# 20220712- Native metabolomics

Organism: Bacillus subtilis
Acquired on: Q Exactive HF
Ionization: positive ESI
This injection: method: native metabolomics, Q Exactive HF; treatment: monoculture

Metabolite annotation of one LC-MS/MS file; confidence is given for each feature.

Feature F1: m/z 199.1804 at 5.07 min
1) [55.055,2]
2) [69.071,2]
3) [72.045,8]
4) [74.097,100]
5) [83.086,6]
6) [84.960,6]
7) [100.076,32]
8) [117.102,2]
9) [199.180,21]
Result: Fragments: 100.076 C5H10NO+, 74.097 C4H12N+, 72.045 C3H6NO+. C11H23N2O+; most likely C11H22N2O as [M+H]+. No structure assigned.
Chance of each structure for C11H22N2O [M+H]+: 3-cyclohexyl-1,1-diethylurea, CCN(CC)C(=O)NC1CCCCC1: 0.20 | none of these: 0.80

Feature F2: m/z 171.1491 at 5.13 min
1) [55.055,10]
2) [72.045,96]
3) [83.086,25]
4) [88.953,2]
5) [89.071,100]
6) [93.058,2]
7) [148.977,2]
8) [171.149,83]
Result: Main product ions: 89.071 C3H9N2O+, 72.045 C3H6NO+. C9H19N2O+; most likely C9H18N2O as [M+H]+. No structure assigned.
Chance of each structure for C9H18N2O [M+H]+: 3-Cyclohexyl-1,1-dimethylurea, CN(C)C(=O)NC1CCCCC1: 0.28 | none of these: 0.72

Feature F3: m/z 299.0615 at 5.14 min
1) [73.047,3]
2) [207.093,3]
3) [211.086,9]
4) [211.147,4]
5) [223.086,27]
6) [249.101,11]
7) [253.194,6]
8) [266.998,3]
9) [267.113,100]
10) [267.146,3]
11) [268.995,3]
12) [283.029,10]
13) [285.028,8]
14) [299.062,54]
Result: Not annotated.

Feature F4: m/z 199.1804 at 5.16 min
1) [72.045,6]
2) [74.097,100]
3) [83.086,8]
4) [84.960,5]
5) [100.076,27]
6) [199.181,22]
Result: C11H23N2O+; most likely C11H22N2O as [M+H]+. No structure assigned. Likely class: Organic carbonic acids and derivatives.
Chance of each structure for C11H22N2O [M+H]+: 3-cyclohexyl-1,1-diethylurea, CCN(CC)C(=O)NC1CCCCC1: 0.20 | none of these: 0.80

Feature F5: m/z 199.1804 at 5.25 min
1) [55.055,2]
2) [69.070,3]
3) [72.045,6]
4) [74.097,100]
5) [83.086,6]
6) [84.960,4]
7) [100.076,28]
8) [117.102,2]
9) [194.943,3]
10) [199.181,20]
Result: C11H23N2O+; most likely C11H22N2O as [M+H]+. No structure assigned.
Chance of each structure for C11H22N2O [M+H]+: 3-cyclohexyl-1,1-diethylurea, CCN(CC)C(=O)NC1CCCCC1: 0.20 | none of these: 0.80

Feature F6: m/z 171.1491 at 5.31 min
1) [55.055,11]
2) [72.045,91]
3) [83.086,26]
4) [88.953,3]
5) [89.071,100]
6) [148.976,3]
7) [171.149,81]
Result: Fragment formulas: 89.071 C3H9N2O+, 83.086 C6H11+, 72.045 C3H6NO+, 55.055 C4H7+. C9H19N2O+; most likely C9H18N2O as [M+H]+. No structure assigned.
Chance of each structure for C9H18N2O [M+H]+: 3-Cyclohexyl-1,1-dimethylurea, CN(C)C(=O)NC1CCCCC1: 0.28 | none of these: 0.72

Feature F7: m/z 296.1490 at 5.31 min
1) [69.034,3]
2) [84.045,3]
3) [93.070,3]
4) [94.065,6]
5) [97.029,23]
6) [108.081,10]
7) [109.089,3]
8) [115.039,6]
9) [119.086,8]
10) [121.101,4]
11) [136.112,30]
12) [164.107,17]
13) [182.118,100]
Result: Ion formula C15H22NO5+; adduct and structure open.

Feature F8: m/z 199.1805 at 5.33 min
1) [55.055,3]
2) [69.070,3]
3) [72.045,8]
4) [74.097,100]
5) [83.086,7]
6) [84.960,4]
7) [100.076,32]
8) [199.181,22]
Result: Peaks explained: 100.076 C5H10NO+, 74.097 C4H12N+. C11H23N2O+; most likely C11H22N2O as [M+H]+. No structure assigned.
Chance of each structure for C11H22N2O [M+H]+: 3-cyclohexyl-1,1-diethylurea, CCN(CC)C(=O)NC1CCCCC1: 0.20 | none of these: 0.80

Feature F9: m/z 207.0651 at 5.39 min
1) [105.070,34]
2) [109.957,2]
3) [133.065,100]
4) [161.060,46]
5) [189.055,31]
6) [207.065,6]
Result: Ion formula C11H11O4+; adduct and structure open.

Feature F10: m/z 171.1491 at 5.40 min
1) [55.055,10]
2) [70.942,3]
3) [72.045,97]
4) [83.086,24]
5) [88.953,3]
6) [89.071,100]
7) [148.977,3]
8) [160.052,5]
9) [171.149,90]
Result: C9H19N2O+; most likely C9H18N2O as [M+H]+. No structure assigned.
Chance of each structure for C9H18N2O [M+H]+: 3-Cyclohexyl-1,1-dimethylurea, CN(C)C(=O)NC1CCCCC1: 0.28 | none of these: 0.72

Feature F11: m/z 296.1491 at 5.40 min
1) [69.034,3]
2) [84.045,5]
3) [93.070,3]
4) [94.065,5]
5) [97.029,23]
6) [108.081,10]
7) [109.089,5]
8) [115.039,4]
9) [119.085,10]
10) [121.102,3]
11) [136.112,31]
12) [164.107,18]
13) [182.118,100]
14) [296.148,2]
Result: Ion formula C15H22NO5+; adduct and structure open.

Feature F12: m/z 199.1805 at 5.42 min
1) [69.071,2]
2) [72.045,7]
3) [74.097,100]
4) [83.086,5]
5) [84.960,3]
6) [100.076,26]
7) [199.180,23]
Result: C11H23N2O+; most likely C11H22N2O as [M+H]+. No structure assigned. Likely class: Organic carbonic acids and derivatives.
Chance of each structure for C11H22N2O [M+H]+: 3-cyclohexyl-1,1-diethylurea, CCN(CC)C(=O)NC1CCCCC1: 0.20 | none of these: 0.80

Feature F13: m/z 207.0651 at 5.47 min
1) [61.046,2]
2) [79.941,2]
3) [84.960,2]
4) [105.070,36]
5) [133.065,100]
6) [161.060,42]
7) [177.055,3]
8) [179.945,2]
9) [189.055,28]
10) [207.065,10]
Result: Ion formula C11H11O4+; adduct and structure open.

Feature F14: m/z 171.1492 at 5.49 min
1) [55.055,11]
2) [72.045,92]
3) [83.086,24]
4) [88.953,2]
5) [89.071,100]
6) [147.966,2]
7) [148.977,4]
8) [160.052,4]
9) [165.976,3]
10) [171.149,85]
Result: C9H19N2O+; most likely C9H18N2O as [M+H]+. No structure assigned.
Chance of each structure for C9H18N2O [M+H]+: 3-Cyclohexyl-1,1-dimethylurea, CN(C)C(=O)NC1CCCCC1: 0.28 | none of these: 0.72

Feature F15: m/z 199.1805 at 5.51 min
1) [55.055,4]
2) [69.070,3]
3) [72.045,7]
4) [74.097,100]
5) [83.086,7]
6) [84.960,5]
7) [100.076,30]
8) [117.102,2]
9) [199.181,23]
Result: C11H23N2O+; most likely C11H22N2O as [M+H]+. No structure assigned.
Chance of each structure for C11H22N2O [M+H]+: 3-cyclohexyl-1,1-diethylurea, CCN(CC)C(=O)NC1CCCCC1: 0.20 | none of these: 0.80

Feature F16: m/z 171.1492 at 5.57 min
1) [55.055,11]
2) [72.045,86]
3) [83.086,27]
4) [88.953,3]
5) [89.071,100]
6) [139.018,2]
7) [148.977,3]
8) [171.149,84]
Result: Fragments: 89.071 C3H9N2O+, 83.086 C6H11+, 72.045 C3H6NO+. C9H19N2O+; most likely C9H18N2O as [M+H]+. No structure assigned.
Chance of each structure for C9H18N2O [M+H]+: 3-Cyclohexyl-1,1-dimethylurea, CN(C)C(=O)NC1CCCCC1: 0.28 | none of these: 0.72

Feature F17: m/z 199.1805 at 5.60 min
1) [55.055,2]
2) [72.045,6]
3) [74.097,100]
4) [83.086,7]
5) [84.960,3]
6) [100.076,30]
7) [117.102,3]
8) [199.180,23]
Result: Fragments: 100.076 C5H10NO+, 83.086 C6H11+, 74.097 C4H12N+, 72.045 C3H6NO+. C11H23N2O+; most likely C11H22N2O as [M+H]+. No structure assigned.
Chance of each structure for C11H22N2O [M+H]+: 3-cyclohexyl-1,1-diethylurea, CCN(CC)C(=O)NC1CCCCC1: 0.20 | none of these: 0.80

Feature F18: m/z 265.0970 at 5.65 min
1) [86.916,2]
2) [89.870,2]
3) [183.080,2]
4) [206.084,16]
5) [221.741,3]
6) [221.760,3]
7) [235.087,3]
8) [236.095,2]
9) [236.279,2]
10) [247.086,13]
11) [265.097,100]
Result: C16H13N2O2+; most likely C16H12N2O2 as [M+H]+. No structure assigned.
Chance of each structure for C16H12N2O2 [M+H]+: Perlolyrine, OCc1ccc(-c2nccc3c2[nH]c2ccccc23)o1: 0.29 | [2-(9H-pyrido[3,4-b]indol-1-yl)furan-3-yl]methanol, OCc1ccoc1-c1nccc2c1[nH]c1ccccc12: 0.27 | OCc1ccc(-c2nccc3[nH]c4ccccc4c23)o1: 0.08 | [1-(furan-3-yl)-9H-pyrido[3,4-b]indol-7-yl]methanol, OCc1ccc2c(c1)[nH]c1c(-c3ccoc3)nccc12: 0.03 | none of these: 0.33

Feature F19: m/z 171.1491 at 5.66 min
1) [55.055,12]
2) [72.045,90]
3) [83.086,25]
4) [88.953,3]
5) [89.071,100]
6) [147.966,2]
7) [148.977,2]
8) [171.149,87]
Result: C9H19N2O+; most likely C9H18N2O as [M+H]+. No structure assigned.
Chance of each structure for C9H18N2O [M+H]+: 3-Cyclohexyl-1,1-dimethylurea, CN(C)C(=O)NC1CCCCC1: 0.28 | none of these: 0.72

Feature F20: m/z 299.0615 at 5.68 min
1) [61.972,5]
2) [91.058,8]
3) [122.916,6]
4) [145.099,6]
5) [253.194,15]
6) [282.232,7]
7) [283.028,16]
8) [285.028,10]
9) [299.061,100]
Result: Not annotated.

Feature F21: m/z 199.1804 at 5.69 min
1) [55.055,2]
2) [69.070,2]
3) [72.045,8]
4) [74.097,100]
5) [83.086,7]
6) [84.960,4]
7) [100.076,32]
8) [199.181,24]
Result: C11H23N2O+; most likely C11H22N2O as [M+H]+. No structure assigned.
Chance of each structure for C11H22N2O [M+H]+: 3-cyclohexyl-1,1-diethylurea, CCN(CC)C(=O)NC1CCCCC1: 0.20 | none of these: 0.80

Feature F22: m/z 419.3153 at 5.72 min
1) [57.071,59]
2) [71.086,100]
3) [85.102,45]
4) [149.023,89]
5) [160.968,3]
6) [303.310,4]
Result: Unknown.

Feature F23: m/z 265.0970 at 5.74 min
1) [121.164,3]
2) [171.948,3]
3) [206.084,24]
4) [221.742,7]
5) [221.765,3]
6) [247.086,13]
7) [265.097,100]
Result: C16H13N2O2+; most likely C16H12N2O2 as [M+H]+. No structure assigned.
Chance of each structure for C16H12N2O2 [M+H]+: Perlolyrine, OCc1ccc(-c2nccc3c2[nH]c2ccccc23)o1: 0.42 | OCc1ccc(-c2nccc3[nH]c4ccccc4c23)o1: 0.07 | none of these: 0.51

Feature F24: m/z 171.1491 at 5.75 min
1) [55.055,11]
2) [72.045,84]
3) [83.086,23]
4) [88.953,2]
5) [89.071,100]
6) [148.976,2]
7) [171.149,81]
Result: C9H19N2O+; most likely C9H18N2O as [M+H]+. No structure assigned.
Chance of each structure for C9H18N2O [M+H]+: 3-Cyclohexyl-1,1-dimethylurea, CN(C)C(=O)NC1CCCCC1: 0.28 | none of these: 0.72

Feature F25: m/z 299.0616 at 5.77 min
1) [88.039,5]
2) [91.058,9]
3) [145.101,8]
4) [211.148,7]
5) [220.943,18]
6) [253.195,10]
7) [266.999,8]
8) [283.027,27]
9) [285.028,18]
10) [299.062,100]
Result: Unknown.

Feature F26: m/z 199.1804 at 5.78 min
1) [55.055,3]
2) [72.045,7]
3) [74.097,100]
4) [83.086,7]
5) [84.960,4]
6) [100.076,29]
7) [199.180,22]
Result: Assigned ions: 100.076 C5H10NO+, 83.086 C6H11+, 74.097 C4H12N+, 72.045 C3H6NO+. C11H23N2O+; most likely C11H22N2O as [M+H]+. No structure assigned.
Chance of each structure for C11H22N2O [M+H]+: 3-cyclohexyl-1,1-diethylurea, CCN(CC)C(=O)NC1CCCCC1: 0.20 | none of these: 0.80

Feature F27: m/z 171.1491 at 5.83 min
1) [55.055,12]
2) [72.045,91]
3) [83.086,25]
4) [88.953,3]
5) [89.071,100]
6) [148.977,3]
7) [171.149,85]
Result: Fragment formulas: 89.071 C3H9N2O+, 83.086 C6H11+, 72.045 C3H6NO+, 55.055 C4H7+. C9H19N2O+; most likely C9H18N2O as [M+H]+. No structure assigned.
Chance of each structure for C9H18N2O [M+H]+: 3-Cyclohexyl-1,1-dimethylurea, CN(C)C(=O)NC1CCCCC1: 0.28 | none of these: 0.72

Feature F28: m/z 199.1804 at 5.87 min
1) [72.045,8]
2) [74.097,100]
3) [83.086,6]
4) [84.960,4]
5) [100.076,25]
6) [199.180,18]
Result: Fragments: 100.076 C5H10NO+, 74.097 C4H12N+, 72.045 C3H6NO+. C11H23N2O+; most likely C11H22N2O as [M+H]+. No structure assigned.
Chance of each structure for C11H22N2O [M+H]+: 3-cyclohexyl-1,1-diethylurea, CCN(CC)C(=O)NC1CCCCC1: 0.20 | none of these: 0.80

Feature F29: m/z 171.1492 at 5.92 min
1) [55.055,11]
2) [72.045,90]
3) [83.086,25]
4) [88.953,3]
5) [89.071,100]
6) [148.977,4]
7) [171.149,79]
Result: C9H19N2O+; most likely C9H18N2O as [M+H]+. No structure assigned.
Chance of each structure for C9H18N2O [M+H]+: 3-Cyclohexyl-1,1-dimethylurea, CN(C)C(=O)NC1CCCCC1: 0.28 | none of these: 0.72

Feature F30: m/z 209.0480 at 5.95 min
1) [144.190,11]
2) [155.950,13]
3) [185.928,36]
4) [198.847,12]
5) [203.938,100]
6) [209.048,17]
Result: Not annotated.

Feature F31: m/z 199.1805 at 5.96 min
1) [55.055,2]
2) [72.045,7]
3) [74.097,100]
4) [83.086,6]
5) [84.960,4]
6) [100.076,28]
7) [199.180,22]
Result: C11H23N2O+; most likely C11H22N2O as [M+H]+. No structure assigned. Likely class: Organic carbonic acids and derivatives.
Chance of each structure for C11H22N2O [M+H]+: 3-cyclohexyl-1,1-diethylurea, CCN(CC)C(=O)NC1CCCCC1: 0.20 | none of these: 0.80

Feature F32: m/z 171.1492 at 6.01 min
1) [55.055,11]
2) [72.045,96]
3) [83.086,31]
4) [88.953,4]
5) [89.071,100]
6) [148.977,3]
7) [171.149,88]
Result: Main product ions: 89.071 C3H9N2O+, 72.045 C3H6NO+. C9H19N2O+; most likely C9H18N2O as [M+H]+. No structure assigned.
Chance of each structure for C9H18N2O [M+H]+: 3-Cyclohexyl-1,1-dimethylurea, CN(C)C(=O)NC1CCCCC1: 0.28 | none of these: 0.72

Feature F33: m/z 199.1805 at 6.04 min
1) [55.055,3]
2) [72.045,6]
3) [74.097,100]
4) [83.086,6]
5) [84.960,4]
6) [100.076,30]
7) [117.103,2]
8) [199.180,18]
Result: C11H23N2O+; most likely C11H22N2O as [M+H]+. No structure assigned.
Chance of each structure for C11H22N2O [M+H]+: 3-cyclohexyl-1,1-diethylurea, CCN(CC)C(=O)NC1CCCCC1: 0.20 | none of these: 0.80
